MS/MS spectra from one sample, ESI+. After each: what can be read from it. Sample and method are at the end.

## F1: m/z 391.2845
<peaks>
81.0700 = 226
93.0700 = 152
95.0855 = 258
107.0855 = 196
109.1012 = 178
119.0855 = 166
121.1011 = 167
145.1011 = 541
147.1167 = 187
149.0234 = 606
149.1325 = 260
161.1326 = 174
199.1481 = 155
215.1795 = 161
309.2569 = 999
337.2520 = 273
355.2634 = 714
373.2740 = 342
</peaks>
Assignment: [M+H]+ of 12-Ketolithocholic acid (C24H38O4); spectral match. CC(CCC(=O)O)C1CCC2C3CCC4CC(O)CCC4(C)C3CC(=O)C12C. Retention 5.2 min.
Peak assignments: 373.2740 C24H37O3+ loss of H2O | 355.2634 C24H35O2+ loss of 2 H2O | 337.2520 C24H33O+ loss of 3 H2O | 309.2569 C23H33+ loss of CH6O4 | 215.1795 C16H23+ loss of C8H16O4 | 199.1481 C15H19+ loss of C9H20O4 | 161.1326 C12H17+ | 149.1325 C11H17+ | 147.1167 C11H15+ | 145.1011 C11H13+ | 119.0855 C9H11+ | 109.1012 C8H13+ | 107.0855 C8H11+ | 95.0855 C7H11+ | 93.0700 C7H9+ | 81.0700 C6H9+

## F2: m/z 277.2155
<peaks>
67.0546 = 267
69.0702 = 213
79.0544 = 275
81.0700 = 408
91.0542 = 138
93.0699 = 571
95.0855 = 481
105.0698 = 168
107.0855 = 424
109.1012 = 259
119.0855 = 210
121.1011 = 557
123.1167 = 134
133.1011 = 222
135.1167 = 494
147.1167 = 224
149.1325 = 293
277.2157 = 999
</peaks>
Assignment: Composition C18H29O2+; not identified further. Estimated probability 1.00. Retention 5.5 min.
Peak assignments: 277.2157 C18H29O2+ (precursor) | 149.1325 C11H17+ loss of C7H12O2 | 147.1167 C11H15+ loss of C7H14O2 | 123.1167 C9H15+ loss of C9H14O2 | 119.0855 C9H11+ loss of C9H18O2 | 109.1012 C8H13+ loss of C10H16O2 | 107.0855 C8H11+ loss of C10H18O2 | 105.0698 C8H9+ loss of C10H20O2 | 95.0855 C7H11+ loss of C11H18O2 | 93.0699 C7H9+ loss of C11H20O2 | 91.0542 C7H7+ loss of C11H22O2 | 81.0700 C6H9+ loss of C12H20O2 | 79.0544 C6H7+ loss of C12H22O2 | 69.0702 C5H9+ | 67.0546 C5H7+

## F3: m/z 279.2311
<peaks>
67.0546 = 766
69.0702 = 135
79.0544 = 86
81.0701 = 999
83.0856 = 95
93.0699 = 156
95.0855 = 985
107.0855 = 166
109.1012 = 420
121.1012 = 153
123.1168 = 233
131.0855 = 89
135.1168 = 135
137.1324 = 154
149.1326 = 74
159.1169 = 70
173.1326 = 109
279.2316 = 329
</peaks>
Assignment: Composition C18H31O2+; not identified further. Estimated probability 1.00. Retention 5.7 min.
Peak assignments: 279.2316 C18H31O2+ (precursor) | 149.1326 C11H17+ loss of C7H14O2 | 137.1324 C10H17+ loss of C8H14O2 | 131.0855 C10H11+ loss of C8H20O2 | 123.1168 C9H15+ loss of C9H16O2 | 109.1012 C8H13+ loss of C10H18O2 | 107.0855 C8H11+ loss of C10H20O2 | 95.0855 C7H11+ loss of C11H20O2 | 93.0699 C7H9+ loss of C11H22O2 | 83.0856 C6H11+ loss of C12H20O2 | 81.0701 C6H9+ loss of C12H22O2 | 79.0544 C6H7+ | 69.0702 C5H9+ | 67.0546 C5H7+

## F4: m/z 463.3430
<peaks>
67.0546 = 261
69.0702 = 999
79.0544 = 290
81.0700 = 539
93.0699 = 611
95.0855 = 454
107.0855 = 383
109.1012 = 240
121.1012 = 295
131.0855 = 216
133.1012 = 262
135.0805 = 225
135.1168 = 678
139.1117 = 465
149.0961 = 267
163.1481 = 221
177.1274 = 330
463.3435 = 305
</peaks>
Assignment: Composition C28H47O5+; not identified further. Estimated probability 0.95. Retention 5.2 min.
Peak assignments: 463.3435 C28H47O5+ (precursor) | 177.1274 C12H17O+ | 163.1481 C12H19+ | 149.0961 C10H13O+ | 139.1117 C9H15O+ | 135.0805 C9H11O+ | 131.0855 C10H11+ | 109.1012 C8H13+ | 107.0855 C8H11+ | 95.0855 C7H11+ | 93.0699 C7H9+ | 81.0700 C6H9+ | 79.0544 C6H7+ | 69.0702 C5H9+ | 67.0546 C5H7+

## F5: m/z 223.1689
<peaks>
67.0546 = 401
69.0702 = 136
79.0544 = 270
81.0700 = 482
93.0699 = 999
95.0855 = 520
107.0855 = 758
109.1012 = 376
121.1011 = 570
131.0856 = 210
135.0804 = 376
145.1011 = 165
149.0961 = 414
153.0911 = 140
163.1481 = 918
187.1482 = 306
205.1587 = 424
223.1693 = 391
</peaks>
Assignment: Composition C14H23O2+; not identified further. Estimated probability 1.00. Retention 5.5 min.
Peak assignments: 223.1693 C14H23O2+ (precursor) | 205.1587 C14H21O+ loss of H2O | 187.1482 C14H19+ loss of 2 H2O | 163.1481 C12H19+ loss of C2H4O2 | 153.0911 C9H13O2+ loss of C5H10 | 149.0961 C10H13O+ loss of C4H10O | 145.1011 C11H13+ loss of C3H10O2 | 135.0804 C9H11O+ loss of C5H12O | 109.1012 C8H13+ loss of C6H10O2 | 107.0855 C8H11+ loss of C6H12O2 | 95.0855 C7H11+ loss of C7H12O2 | 93.0699 C7H9+ loss of C7H14O2 | 81.0700 C6H9+ loss of C8H14O2 | 79.0544 C6H7+ loss of C8H16O2 | 69.0702 C5H9+ loss of C9H14O2 | 67.0546 C5H7+ loss of C9H16O2

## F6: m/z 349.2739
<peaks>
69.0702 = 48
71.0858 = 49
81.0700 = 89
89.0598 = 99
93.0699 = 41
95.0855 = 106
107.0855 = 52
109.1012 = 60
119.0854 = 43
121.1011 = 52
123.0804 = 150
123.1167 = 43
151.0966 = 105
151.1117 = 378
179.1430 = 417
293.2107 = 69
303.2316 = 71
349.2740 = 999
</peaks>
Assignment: Composition C22H37O3+; not identified further. Estimated probability 1.00. Retention 5.6 min.
Peak assignments: 349.2740 C22H37O3+ (precursor) | 303.2316 C20H31O2+ loss of C2H6O | 293.2107 C18H29O3+ loss of C4H8 | 179.1430 C12H19O+ loss of C10H18O2 | 151.1117 C10H15O+ loss of C12H22O2 | 123.1167 C9H15+ | 123.0804 C8H11O+ | 119.0854 C9H11+ | 109.1012 C8H13+ | 107.0855 C8H11+ | 95.0855 C7H11+ | 93.0699 C7H9+ | 81.0700 C6H9+ | 71.0858 C5H11+ | 69.0702 C5H9+

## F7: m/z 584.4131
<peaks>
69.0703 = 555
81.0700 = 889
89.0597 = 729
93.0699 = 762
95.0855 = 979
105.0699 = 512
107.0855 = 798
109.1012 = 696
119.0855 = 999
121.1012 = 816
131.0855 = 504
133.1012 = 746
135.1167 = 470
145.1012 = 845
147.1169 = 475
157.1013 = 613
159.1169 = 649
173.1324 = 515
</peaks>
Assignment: Composition C30H59NNaO8+; not identified further. Another ion of the same compound would help confirm this. Estimated probability 0.92. Retention 5.7 min.
Peak assignments: 173.1324 C13H17+ | 159.1169 C12H15+ | 157.1013 C12H13+ | 147.1169 C11H15+ | 145.1012 C11H13+ | 131.0855 C10H11+ | 119.0855 C9H11+ | 109.1012 C8H13+ | 107.0855 C8H11+ | 105.0699 C8H9+ | 95.0855 C7H11+ | 93.0699 C7H9+ | 81.0700 C6H9+ | 69.0703 C5H9+

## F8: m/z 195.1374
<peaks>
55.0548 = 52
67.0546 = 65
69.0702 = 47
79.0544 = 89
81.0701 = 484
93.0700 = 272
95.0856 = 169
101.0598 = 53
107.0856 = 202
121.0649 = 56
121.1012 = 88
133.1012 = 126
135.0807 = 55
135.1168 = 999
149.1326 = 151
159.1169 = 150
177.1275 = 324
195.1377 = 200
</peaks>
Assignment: Composition C12H19O2+; not identified further. Estimated probability 1.00. Retention 5.4 min.
Peak assignments: 195.1377 C12H19O2+ (precursor) | 177.1275 C12H17O+ loss of H2O | 159.1169 C12H15+ loss of 2 H2O | 149.1326 C11H17+ loss of CH2O2 | 135.0807 C9H11O+ loss of C3H8O | 121.0649 C8H9O+ loss of C4H10O | 107.0856 C8H11+ loss of C4H8O2 | 101.0598 C5H9O2+ loss of C7H10 | 95.0856 C7H11+ loss of C5H8O2 | 93.0700 C7H9+ loss of C5H10O2 | 81.0701 C6H9+ loss of C6H10O2 | 79.0544 C6H7+ loss of C6H12O2 | 69.0702 C5H9+ loss of C7H10O2 | 67.0546 C5H7+ loss of C7H12O2 | 55.0548 C4H7+ loss of C8H12O2

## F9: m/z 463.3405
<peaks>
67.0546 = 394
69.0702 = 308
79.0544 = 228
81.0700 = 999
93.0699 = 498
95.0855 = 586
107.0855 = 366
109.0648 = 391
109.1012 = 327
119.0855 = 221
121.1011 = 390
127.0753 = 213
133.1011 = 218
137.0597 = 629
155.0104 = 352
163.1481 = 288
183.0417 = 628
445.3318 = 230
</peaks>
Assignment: Composition C28H47O5+; not identified further. Estimated probability 0.95. Retention 5.4 min.
Peak assignments: 445.3318 C28H45O4+ loss of H2O | 163.1481 C12H19+ | 137.0597 C8H9O2+ | 127.0753 C7H11O2+ | 119.0855 C9H11+ | 109.1012 C8H13+ | 109.0648 C7H9O+ | 107.0855 C8H11+ | 95.0855 C7H11+ | 93.0699 C7H9+ | 81.0700 C6H9+ | 79.0544 C6H7+ | 69.0702 C5H9+ | 67.0546 C5H7+

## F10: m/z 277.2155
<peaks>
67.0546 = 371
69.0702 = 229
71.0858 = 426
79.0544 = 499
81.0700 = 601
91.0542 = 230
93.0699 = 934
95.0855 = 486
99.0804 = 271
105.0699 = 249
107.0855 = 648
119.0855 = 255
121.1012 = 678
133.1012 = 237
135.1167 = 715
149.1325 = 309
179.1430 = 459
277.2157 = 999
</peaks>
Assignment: Composition C18H29O2+; not identified further. Estimated probability 1.00. Retention 5.3 min.
Peak assignments: 277.2157 C18H29O2+ (precursor) | 179.1430 C12H19O+ loss of C6H10O | 149.1325 C11H17+ loss of C7H12O2 | 119.0855 C9H11+ loss of C9H18O2 | 107.0855 C8H11+ loss of C10H18O2 | 105.0699 C8H9+ loss of C10H20O2 | 99.0804 C6H11O+ loss of C12H18O | 95.0855 C7H11+ loss of C11H18O2 | 93.0699 C7H9+ loss of C11H20O2 | 91.0542 C7H7+ loss of C11H22O2 | 81.0700 C6H9+ loss of C12H20O2 | 79.0544 C6H7+ loss of C12H22O2 | 71.0858 C5H11+ | 69.0702 C5H9+ | 67.0546 C5H7+

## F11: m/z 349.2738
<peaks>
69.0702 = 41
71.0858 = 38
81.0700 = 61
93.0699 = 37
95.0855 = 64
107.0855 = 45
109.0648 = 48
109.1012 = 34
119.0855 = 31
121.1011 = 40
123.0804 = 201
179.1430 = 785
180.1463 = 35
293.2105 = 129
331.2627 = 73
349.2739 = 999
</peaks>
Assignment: Level 3: related to FA 18:3;O, with +C4H6 (+54.0470 Da). Ion C22H37O3+, neutral C22H36O3. The formula is firmer than the structure. Retention 5.2 min.
Peak assignments: 349.2739 C22H37O3+ (precursor) | 331.2627 C22H35O2+ loss of H2O | 179.1430 C12H19O+ loss of C10H18O2 | 119.0855 C9H11+ | 109.1012 C8H13+ | 109.0648 C7H9O+ | 107.0855 C8H11+ | 95.0855 C7H11+ | 93.0699 C7H9+ | 81.0700 C6H9+ | 71.0858 C5H11+ | 69.0702 C5H9+

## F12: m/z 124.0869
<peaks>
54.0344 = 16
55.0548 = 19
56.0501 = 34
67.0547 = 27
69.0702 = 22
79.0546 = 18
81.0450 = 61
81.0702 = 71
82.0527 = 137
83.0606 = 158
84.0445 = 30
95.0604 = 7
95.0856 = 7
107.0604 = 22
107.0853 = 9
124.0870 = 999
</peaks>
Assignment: Composition C6H10N3+; not identified further. Estimated probability 1.00. Retention 5.7 min.
Peak assignments: 124.0870 C6H10N3+ (precursor) | 107.0604 C6H7N2+ loss of NH3 | 95.0604 C5H7N2+ loss of CH3N | 83.0606 C4H7N2+ loss of C2H3N | 81.0450 C4H5N2+ loss of C2H5N | 69.0702 C5H9+ loss of CHN3 | 67.0547 C5H7+ loss of CH3N3 | 56.0501 C3H6N+ loss of C3H4N2 | 55.0548 C4H7+ loss of C2H3N3 | 54.0344 C3H4N+ loss of C3H6N2

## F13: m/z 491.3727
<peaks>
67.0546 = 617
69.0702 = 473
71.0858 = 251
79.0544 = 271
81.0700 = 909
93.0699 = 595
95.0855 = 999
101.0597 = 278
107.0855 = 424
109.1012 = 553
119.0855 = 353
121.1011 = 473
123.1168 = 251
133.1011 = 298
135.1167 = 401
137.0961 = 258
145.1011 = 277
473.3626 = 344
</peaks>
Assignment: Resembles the [M+H-H2O]+ spectrum of Panaxatriol (CC1(C)CCCC(C)(C2CCC3(C)C2C(O)CC2C4(C)CCC(O)C(C)(C)C4C(O)CC23C)O1, m/z 459.3833); the precursor differs by +O2. Ion formula C30H51O5+. Likely change: two more oxygens. The scaffold is a hypothesis. Retention 5.5 min.
Peak assignments: 473.3626 C30H49O4+ loss of H2O | 145.1011 C11H13+ | 123.1168 C9H15+ | 119.0855 C9H11+ | 109.1012 C8H13+ | 107.0855 C8H11+ | 101.0597 C5H9O2+ | 95.0855 C7H11+ | 93.0699 C7H9+ | 81.0700 C6H9+ | 79.0544 C6H7+ | 69.0702 C5H9+ | 67.0546 C5H7+

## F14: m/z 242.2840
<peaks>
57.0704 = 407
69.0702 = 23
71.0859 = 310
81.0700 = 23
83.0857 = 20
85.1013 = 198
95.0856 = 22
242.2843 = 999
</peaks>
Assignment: Composition C16H36N+; not identified further. Estimated probability 1.00. Retention 5.4 min.
Peak assignments: 242.2843 C16H36N+ (precursor) | 85.1013 C6H13+ loss of C10H23N | 83.0857 C6H11+ loss of C10H25N | 71.0859 C5H11+ loss of C11H25N | 69.0702 C5H9+ loss of C11H27N | 57.0704 C4H9+ loss of C12H27N

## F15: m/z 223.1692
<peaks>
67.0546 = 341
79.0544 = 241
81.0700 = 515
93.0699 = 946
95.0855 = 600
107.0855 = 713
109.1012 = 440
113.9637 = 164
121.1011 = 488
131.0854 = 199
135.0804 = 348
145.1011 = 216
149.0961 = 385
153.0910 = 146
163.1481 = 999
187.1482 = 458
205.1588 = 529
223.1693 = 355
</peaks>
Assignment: Composition C14H23O2+; not identified further. Estimated probability 1.00. Retention 5.3 min.
Peak assignments: 223.1693 C14H23O2+ (precursor) | 205.1588 C14H21O+ loss of H2O | 187.1482 C14H19+ loss of 2 H2O | 163.1481 C12H19+ loss of C2H4O2 | 153.0910 C9H13O2+ loss of C5H10 | 149.0961 C10H13O+ loss of C4H10O | 145.1011 C11H13+ loss of C3H10O2 | 135.0804 C9H11O+ loss of C5H12O | 109.1012 C8H13+ loss of C6H10O2 | 107.0855 C8H11+ loss of C6H12O2 | 95.0855 C7H11+ loss of C7H12O2 | 93.0699 C7H9+ loss of C7H14O2 | 81.0700 C6H9+ loss of C8H14O2 | 79.0544 C6H7+ loss of C8H16O2 | 67.0546 C5H7+ loss of C9H16O2

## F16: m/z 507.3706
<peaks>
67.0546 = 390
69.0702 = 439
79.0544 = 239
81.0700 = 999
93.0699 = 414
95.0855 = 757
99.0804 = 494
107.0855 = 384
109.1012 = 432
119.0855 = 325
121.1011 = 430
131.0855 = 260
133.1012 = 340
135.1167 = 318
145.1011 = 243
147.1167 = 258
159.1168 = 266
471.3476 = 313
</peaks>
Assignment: Composition C30H51O6+; not identified further. Estimated probability 1.00. Retention 5.2 min.
Peak assignments: 471.3476 C30H47O4+ loss of 2 H2O | 159.1168 C12H15+ | 147.1167 C11H15+ | 145.1011 C11H13+ | 131.0855 C10H11+ | 119.0855 C9H11+ | 109.1012 C8H13+ | 107.0855 C8H11+ | 99.0804 C6H11O+ | 95.0855 C7H11+ | 93.0699 C7H9+ | 81.0700 C6H9+ | 79.0544 C6H7+ | 69.0702 C5H9+ | 67.0546 C5H7+

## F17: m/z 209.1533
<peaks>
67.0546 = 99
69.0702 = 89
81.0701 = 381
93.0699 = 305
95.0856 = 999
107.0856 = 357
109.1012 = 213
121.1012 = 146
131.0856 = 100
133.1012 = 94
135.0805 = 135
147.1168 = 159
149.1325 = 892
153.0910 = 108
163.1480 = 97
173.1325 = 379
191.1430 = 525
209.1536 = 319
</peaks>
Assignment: Composition C13H21O2+; not identified further. Estimated probability 1.00. Retention 5.4 min.
Peak assignments: 209.1536 C13H21O2+ (precursor) | 191.1430 C13H19O+ loss of H2O | 173.1325 C13H17+ loss of 2 H2O | 163.1480 C12H19+ loss of CH2O2 | 153.0910 C9H13O2+ loss of C4H8 | 149.1325 C11H17+ loss of C2H4O2 | 147.1168 C11H15+ loss of C2H6O2 | 135.0805 C9H11O+ loss of C4H10O | 131.0856 C10H11+ loss of C3H10O2 | 109.1012 C8H13+ loss of C5H8O2 | 107.0856 C8H11+ loss of C5H10O2 | 95.0856 C7H11+ loss of C6H10O2 | 93.0699 C7H9+ loss of C6H12O2 | 81.0701 C6H9+ loss of C7H12O2 | 69.0702 C5H9+ loss of C8H12O2 | 67.0546 C5H7+ loss of C8H14O2

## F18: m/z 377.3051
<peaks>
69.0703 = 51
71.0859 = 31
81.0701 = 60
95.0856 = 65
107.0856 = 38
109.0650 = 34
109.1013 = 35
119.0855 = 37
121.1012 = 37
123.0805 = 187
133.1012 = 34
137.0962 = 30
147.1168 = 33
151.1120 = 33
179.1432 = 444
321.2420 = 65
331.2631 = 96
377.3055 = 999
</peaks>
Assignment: Composition C24H41O3+; not identified further. Estimated probability 0.99. Retention 5.8 min.
Peak assignments: 377.3055 C24H41O3+ (precursor) | 331.2631 C22H35O2+ loss of C2H6O | 321.2420 C20H33O3+ loss of C4H8 | 179.1432 C12H19O+ loss of C12H22O2 | 151.1120 C10H15O+ | 147.1168 C11H15+ | 137.0962 C9H13O+ | 123.0805 C8H11O+ | 119.0855 C9H11+ | 109.1013 C8H13+ | 109.0650 C7H9O+ | 107.0856 C8H11+ | 95.0856 C7H11+ | 81.0701 C6H9+ | 71.0859 C5H11+ | 69.0703 C5H9+

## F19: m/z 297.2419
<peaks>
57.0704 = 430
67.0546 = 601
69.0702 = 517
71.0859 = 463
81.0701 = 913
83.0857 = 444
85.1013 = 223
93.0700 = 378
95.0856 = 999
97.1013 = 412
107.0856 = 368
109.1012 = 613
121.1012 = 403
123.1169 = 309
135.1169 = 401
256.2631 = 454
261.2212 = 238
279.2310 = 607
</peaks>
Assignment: Composition C18H33O3+; not identified further. Estimated probability 1.00. Retention 5.7 min.
Peak assignments: 279.2310 C18H31O2+ loss of H2O | 261.2212 C18H29O+ loss of 2 H2O | 123.1169 C9H15+ loss of C9H18O3 | 109.1012 C8H13+ loss of C10H20O3 | 107.0856 C8H11+ loss of C10H22O3 | 97.1013 C7H13+ | 95.0856 C7H11+ | 93.0700 C7H9+ | 85.1013 C6H13+ | 83.0857 C6H11+ | 81.0701 C6H9+ | 71.0859 C5H11+ | 69.0702 C5H9+ | 67.0546 C5H7+ | 57.0704 C4H9+

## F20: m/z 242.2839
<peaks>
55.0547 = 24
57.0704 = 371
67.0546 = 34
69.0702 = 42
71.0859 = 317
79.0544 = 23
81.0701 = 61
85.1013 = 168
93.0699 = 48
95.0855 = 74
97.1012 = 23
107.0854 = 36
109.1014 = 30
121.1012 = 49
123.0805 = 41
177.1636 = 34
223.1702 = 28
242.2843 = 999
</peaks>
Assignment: Composition C16H36N+; not identified further. Estimated probability 1.00. Retention 5.8 min.
Peak assignments: 242.2843 C16H36N+ (precursor) | 97.1012 C7H13+ loss of C9H23N | 85.1013 C6H13+ loss of C10H23N | 71.0859 C5H11+ loss of C11H25N | 69.0702 C5H9+ loss of C11H27N | 57.0704 C4H9+ loss of C12H27N | 55.0547 C4H7+ loss of C12H29N

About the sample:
Organism or sample type: Homo sapiens
MS platform: Q Exactive
Extract: ethanol-water (9:1)
Method: C18 positive ESI, Q Exactive
Material: feces
Clinical group: healthy
Project: Amerindians UrbanizationGradient
Repository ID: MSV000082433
